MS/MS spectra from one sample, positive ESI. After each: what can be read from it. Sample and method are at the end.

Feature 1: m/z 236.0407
high, >40%: 236.040 [C6H12KN3NaO3+ (precursor)] | mid, 10-40%: 193.035 [C5H11KN2NaO2+ loss of HNCO] | low, <10%: 164.930	103.951	148.060	74.060 [C3H8NO+]	175.024 [C5H9KN2NaO+ loss of CH3NO2]	84.081 [C5H10N+]	218.104	110.072 [C5H8N3+]	122.023 [C6H4NO2+]	97.028 [C5H5O2+]	176.879	86.097 [C5H12N+]
Call: The ion is C6H12KN3NaO3+. Another ion of the same compound would help confirm this. Elutes at 0.3 min.

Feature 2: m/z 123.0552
high, >40%: 81.045 [C4H5N2+ loss of C2H2O]	123.055 [C6H7N2O+ (precursor)]	95.060 [C5H7N2+ loss of CO] | mid, 10-40%: 95.049	80.050 [C5H6N+ loss of HNCO] | low, <10%: 96.044 [C5H6NO+ loss of HCN]	99.055	68.050	82.048	96.064	100.024
Call: The ion is C6H7N2O+. Elutes at 0.3 min.

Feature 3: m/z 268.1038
high, >40%: 136.062 [C5H6N5+ protonated adenine] | mid, 10-40%: 137.046 [C5H5N4O+]	110.071 [C5H8N3+] | low, <10%: 268.103 [C10H14N5O4+ (precursor)]	150.055	133.049	152.057	84.081	172.952	169.058
Call: Adenosine, Nc1ncnc2c1ncn2C1OC(CO)C(O)C1O; C10H13N5O4, [M+H]+. No standard was run. Likely class: Purine nucleosides. Elutes at 0.4 min.
Candidates for C10H13N5O4 [M+H]+, with the chance of each: Adenosine, Nc1ncnc2c1ncn2C1OC(CO)C(O)C1O (0.91); none of these (0.09)

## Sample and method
Sample origin: Rattus
MS platform: Q Exactive
Study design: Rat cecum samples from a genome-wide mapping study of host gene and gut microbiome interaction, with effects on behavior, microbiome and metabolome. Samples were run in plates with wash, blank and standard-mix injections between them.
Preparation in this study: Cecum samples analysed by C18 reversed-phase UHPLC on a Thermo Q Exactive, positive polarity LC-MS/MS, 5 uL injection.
Material: cecum
Method: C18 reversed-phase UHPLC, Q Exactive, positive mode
Study: SEED - Rat Cecum
Repository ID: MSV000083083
